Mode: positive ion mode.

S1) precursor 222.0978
strong (>30%): 176.0921 [C7H14NO4+] 222.0977 [C8H16NO6+ precursor] 158.0815 [C7H12NO3+]
medium (5-30%): 103.0392 [C4H7O3+] 119.0494 178.1229 186.0764 [C8H12NO4+] 146.0814 [C6H12NO3+] 91.0544 [C7H7+] 74.0604 [C3H8NO+] 135.0443 140.0708 [C7H10NO2+] 112.0759 [C6H10NO+] 85.0286 [C4H5O2+]
Call: Ion C8H16NO6+, likely [M+H]+ of C8H15NO6; structure open. Likely class: Carboxylic acids and derivatives. (p = 0.92). Retention 100 s.
Structure candidates for C8H15NO6 [M+H]+, most likely first: avenic acid B, O=C(O)C(O)CCNC(CCO)C(=O)O: 0.54; something else: 0.46

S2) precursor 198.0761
strong (>30%): 152.0709 [C8H10NO2+] 139.0392 [C7H7O3+] 135.0442 [C8H7O2+]
medium (5-30%): 181.0498 [C9H9O4+] 107.0493 [C7H7O+] 111.0442 [C6H7O2+] 198.0762 [C9H12NO4+ precursor] 121.0650 163.0394 [C9H7O3+]
weak (<5%): 134.0602 [C8H8NO+] 180.0655 106.0652 [C7H8N+] 154.0499 140.0707
Call: Level 2: dopa | C9H11NO4 | [M+H]+ | NC(Cc1ccc(O)c(O)c1)C(=O)O. Compound class: Organic acids and derivatives / Carboxylic acids and derivatives. Retention 104 s.

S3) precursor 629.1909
strong (>30%): 629.1911 [C22H38NaO19+ precursor] 307.0997 [C10H20NaO9+]
medium (5-30%): 439.1429 [C15H28NaO13+] 175.0578 [C5H12NaO5+]
weak (<5%): 481.1529 [C17H30NaO14+] 345.0789 [C12H18NaO10+] 203.0532 [C6H12NaO6+] 287.0733 477.1224 141.0526 537.1807 157.0477 611.1745 171.0268
Call: Ion C22H38NaO19+, likely [M+Na]+ of C22H38O19; structure open. Likely class: Organooxygen compounds. (p = 0.99). Retention 126 s.
Structure candidates for C22H38O19 [M+Na]+, most likely first: COC1C(C(=O)O)OC(OC2C(OC3COC(OC(CO)C(O)C(O)CO)C(O)C3O)OCC(O)C2O)C(O)C1O: 0.45; something else: 0.55

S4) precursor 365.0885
strong (>30%): 365.0880 [C12H22NaO9S+ precursor] 203.0353 [C6H12NaO4S+] 301.0894 [C11H18NaO8+]
medium (5-30%): 139.0369 [C5H8NaO3+] 157.0297 [C5H10NaO2S+] 185.0421
weak (<5%): 97.0281 85.0284 141.0349 185.0261 84.0810 347.0770 177.0077 137.0213
Call: Ion C12H22NaO9S+, likely [M+Na]+ of C12H22O9S; structure open. Likely class: Fatty Acyls. (p = 0.97). Retention 178 s.
Structure candidates for C12H22O9S [M+Na]+, most likely first: C[S+]([O-])CCCC(OC1OC(CO)C(O)C(O)C1O)C(=O)O (in silico): 0.11; something else: 0.89

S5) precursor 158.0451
strong (>30%): 104.0344 [C3H6NO3+] 116.0344 [C4H6NO3+] 72.0448 [C3H6NO+] 125.0028 140.0345 [C6H6NO3+] 84.0446 [C4H6NO+]
medium (5-30%): 97.0079 112.0759 158.0447 [C6H8NO4+ precursor] 146.9615 86.0239 [C3H4NO2+] 140.0708 128.9510 84.0809
Call: Ion formula C6H8NO4+; adduct and structure open. (p = 0.96). Retention 171 s.

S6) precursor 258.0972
strong (>30%): 258.0974 [C11H16NO6+ precursor] 181.0134 [C8H5O5+] 153.0185 [C7H5O4+]
medium (5-30%): 155.0342 [C7H7O4+] 125.0235 [C6H5O3+] 214.1077 [C10H16NO4+] 81.0338 [C5H5O+] 109.0286 [C6H5O2+] 137.0235 [C7H5O3+] 148.0388 [C8H6NO2+] 127.0391 [C6H7O3+] 97.0285 [C5H5O2+] 116.0708 [C5H10NO2+]
weak (<5%): 85.0286 [C4H5O2+]
Call: Ion formula C11H16NO6+; adduct and structure open. (p = 1.00). Retention 107 s.

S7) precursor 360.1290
strong (>30%): 198.0763 [C9H12NO4+] 152.0708 [C8H10NO2+] 181.0497 [C9H9O4+] 139.0392 [C7H7O3+]
medium (5-30%): 135.0442 [C8H7O2+] 85.0286 [C4H5O2+] 70.0656 [C4H8N+] 163.0392 [C9H7O3+] 97.0285 [C5H5O2+] 111.0443 [C6H7O2+] 107.0493 [C7H7O+]
weak (<5%): 127.0391 [C6H7O3+] 145.0502 112.0867
Call: Ion formula C15H22NO9+; adduct and structure open. Likely class: Carboxylic acids and derivatives. (p = 1.00). Retention 104 s.

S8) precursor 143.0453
strong (>30%): 99.0190 [C3H3N2O2+] 83.0130 [C4H3O2+] 72.0448 [C3H6NO+] 100.0394 [C4H6NO2+]
medium (5-30%): 82.0290 [C4H4NO+] 143.0453 [C5H7N2O3+ precursor] 97.0286 125.0237 115.0502 [C4H7N2O2+]
weak (<5%): 125.0347 97.0396 119.0189 70.0291 120.0239
Call: Ion formula C5H7N2O3+; adduct and structure open. Possibly formed in the source. (p = 1.00). Retention 129 s.

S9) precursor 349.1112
strong (>30%): 349.1114 [C12H22NaO10+ precursor] 187.0580 [C6H12NaO5+]
medium (5-30%): 303.1053 [C11H20NaO8+] 287.1102 [C11H20NaO7+]
weak (<5%): 203.0531 [C6H12NaO6+] 331.0999 [C12H20NaO9+] 85.0287 [C4H5O2+] 185.0425 [C6H10NaO5+] 190.9868 301.0901 232.9971 169.0482 146.9973
Call: Ion C12H22NaO10+, likely [M+Na]+ of C12H22O10; structure open. (p = 0.99). Retention 151 s.

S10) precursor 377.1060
strong (>30%): 377.1061 [C13H22NaO11+ precursor]
medium (5-30%): 215.0530 [C7H12NaO6+] 331.1000 [C12H20NaO9+]
weak (<5%): 359.0963 [C13H20NaO10+] 185.0424 [C6H10NaO5+] 197.0423 [C7H10NaO5+] 72.0812 85.0285 [C4H5O2+] 84.0445 203.0525 [C6H12NaO6+] 265.0588 127.0392 [C6H7O3+] 97.0287 [C5H5O2+]
Call: Ion C13H22NaO11+, likely [M+Na]+ of C13H22O11; structure open. Likely class: Organooxygen compounds. (p = 0.98). Retention 110 s.

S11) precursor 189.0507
strong (>30%): 143.0453 [C5H7N2O3+] 100.0394 [C4H6NO2+] 99.0190 [C3H3N2O2+] 83.0130 [C4H3O2+]
medium (5-30%): 86.0966 72.0448 [C3H6NO+] 82.0290 [C4H4NO+] 171.0403 [C6H7N2O4+] 102.0551 [C4H8NO2+] 118.0500 [C4H8NO3+] 115.0504 [C4H7N2O2+]
weak (<5%): 84.0446 [C4H6NO+] 125.0348 [C5H5N2O2+] 128.0709
Call: Ion C6H9N2O5+, likely [M+H]+ of C6H8N2O5; structure open. (p = 0.83). Retention 129 s.
Structure candidates for C6H8N2O5 [M+H]+, most likely first: O=C1NC(=O)C(CC(O)C(=O)O)N1 (in silico): 0.18; something else: 0.82

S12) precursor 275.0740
strong (>30%): 275.0739 [C9H16NaO8+ precursor]
medium (5-30%): 185.0423 [C6H10NaO5+] 113.0210 [C3H6NaO3+] 125.0712
weak (<5%): 232.0570 257.0506 85.0287 [C4H5O2+] 257.1124 203.0526 [C6H12NaO6+] 105.0699 [C8H9+] 145.0609 84.0810 243.0477 [C8H12NaO7+] 114.0550
Call: Ion C9H16NaO8+, likely [M+Na]+ of C9H16O8; structure open. (p = 0.97). Retention 127 s.

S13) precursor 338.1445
strong (>30%): 302.1232 [C13H20NO7+] 320.1344 [C13H22NO8+] 254.1025 [C12H16NO5+] 97.0286 [C5H5O2+] 84.0446 [C4H6NO+] 85.0286 [C4H5O2+] 176.0920 [C7H14NO4+]
medium (5-30%): 208.0610 [C10H10NO4+] 130.0502 [C5H8NO3+] 130.0865 [C6H12NO2+] 131.0342 [C5H7O4+] 162.0551 [C9H8NO2+] 127.0392 [C6H7O3+] 81.0338 [C5H5O+]
Call: Ion C13H24NO9+, likely [M+H]+ of C13H23NO9; structure open. Likely class: Carboxylic acids and derivatives. (p = 0.99). Retention 145 s.
Structure candidates for C13H23NO9 [M+H]+, most likely first: CCOC(=O)CCC(NCC(=O)C(O)C(O)C(O)CO)C(=O)O (in silico): 0.15; something else: 0.85

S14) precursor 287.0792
strong (>30%): 287.0797 [C9H19O8S+ precursor] 89.0057 [C3H5OS+] 149.0270 [C5H9O3S+] 103.0391 [C4H7O3+] 99.0442 [C5H7O2+]
medium (5-30%): 81.0337 [C5H5O+] 105.0006 [C3H5O2S+] 71.0496 [C4H7O+] 131.0163 [C5H7O2S+] 269.0690 [C9H17O7S+] 85.0286 [C4H5O2+] 117.0548 [C5H9O3+] 151.0063 [C4H7O4S+] 107.0163 [C3H7O2S+]
Call: Ion C9H19O8S+, likely [M+H]+ of C9H18O8S; structure open. (p = 0.92). Retention 105 s.
Structure candidates for C9H18O8S [M+H]+, most likely first: O=C(O)C(O)CCS(=O)CC(O)C(O)C(O)CO (in silico): 0.13; something else: 0.87

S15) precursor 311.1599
strong (>30%): 85.0763 [C4H9N2+] 311.1600 [C15H23N2O5+ precursor]
medium (5-30%): 222.1130 [C12H16NO3+] 294.1336 [C15H20NO5+] 181.0862 [C10H13O3+] 199.0968 [C10H15O4+] 150.9917 208.9972 193.0024 293.1494 [C15H21N2O4+] 85.0286 [C4H5O2+] 81.0701 [C6H9+] 251.0079
weak (<5%): 139.0756 [C8H11O2+]
Call: Ion formula probably C15H23N2O5+. (p = 0.61). Retention 99 s.

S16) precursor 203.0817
strong (>30%): 157.0764 [C10H9N2+] 203.0819 [C11H11N2O2+ precursor] 130.0654 [C9H8N+]
weak (<5%): 185.0713 [C11H9N2O+] 97.0286 143.0339 86.0967 125.0237 131.0192 103.0243 115.0390 81.0338 84.9602
Call: Ion formula C11H11N2O2+; adduct and structure open. (p = 1.00). Retention 160 s.
Structure candidates for C11H10N2O2 [M+H]+, most likely first: Imino-tryptophan, N=C(Cc1c[nH]c2ccccc12)C(=O)O: 0.10; something else: 0.90

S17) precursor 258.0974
strong (>30%): 181.0135 [C8H5O5+] 258.0972 [C11H16NO6+ precursor] 153.0186 [C7H5O4+]
medium (5-30%): 125.0236 [C6H5O3+] 214.1080 [C10H16NO4+] 81.0337 [C5H5O+] 97.0285 [C5H5O2+] 155.0341 [C7H7O4+]
weak (<5%): 171.0297 109.0285 199.0247 137.0232 70.0658 115.0394
Call: Ion formula C11H16NO6+; adduct and structure open. (p = 1.00). Retention 141 s.

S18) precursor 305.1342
strong (>30%): 186.0764 [C8H12NO4+ (piece *C(CCN1CCC1C(=O)O)C(=O)O)] 114.0552 [C5H8NO2+ (piece *CN1CCC1C(=O)O)] 287.1238 [C12H19N2O6+]
medium (5-30%): 142.0866 [C7H12NO2+] 305.1354 [C12H21N2O7+ precursor] 86.0603 [C4H8NO+] 158.0816 [C7H12NO3+] 204.0870 [C8H14NO5+ (piece *CCC(NCCC(O)C(=O)O)C(=O)O)] 70.0656 [C4H8N+] 241.1189 [C11H17N2O4+] 146.0814 [C6H12NO3+] 197.0921 [C9H13N2O3+]
weak (<5%): 140.0709 [C7H10NO2+] 169.0972 [C8H13N2O2+]
Call: [M+H]+ of Deoxymugineic acid (DMA) (C12H20N2O7); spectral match. O=C(O)C(O)CCNC(CCN1CCC1C(=O)O)C(=O)O No standard was run, so an isomer is possible. Class: Organic acids and derivatives > Carboxylic acids and derivatives. Retention 98 s.

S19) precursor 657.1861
strong (>30%): 657.1862 [C23H38NaO20+ precursor] 307.0998 [C10H20NaO9+]
medium (5-30%): 481.1534 [C17H30NaO14+]
weak (<5%): 373.0750 [C13H18NaO11+] 175.0582 [C5H12NaO5+] 329.0855 [C12H18NaO9+] 405.1372 [C15H26NaO11+] 505.1167 [C18H26NaO15+] 523.1616 313.0513 199.0212
Call: Ion C23H38NaO20+, likely [M+Na]+ of C23H38O20; structure open. (p = 0.94). Retention 190 s.

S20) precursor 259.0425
strong (>30%): 259.0426 [C8H12NaO8+ precursor]
medium (5-30%): 199.0217 [C6H8NaO6+] 85.0287 [C4H5O2+] 241.0323 [C8H10NaO7+] 97.0286 [C5H5O2+]
weak (<5%): 127.0392 [C6H7O3+] 116.9862 98.9754 139.0003 [C4H4NaO4+] 173.0122 216.0990 81.0336 [C5H5O+] 237.0291 86.0320
Call: Ion C8H12NaO8+, likely [M+Na]+ of C8H12O8; structure open. (p = 0.94). Retention 116 s.

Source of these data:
Study organism: Solanum lycopersicum
Instrument: Q Exactive
Preparation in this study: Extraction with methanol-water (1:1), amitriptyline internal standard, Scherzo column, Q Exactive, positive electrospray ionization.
Extract: methanol-water (1:1)
Method: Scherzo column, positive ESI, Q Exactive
Material: soil
Dataset: Tomato Endophyte Positive Mode
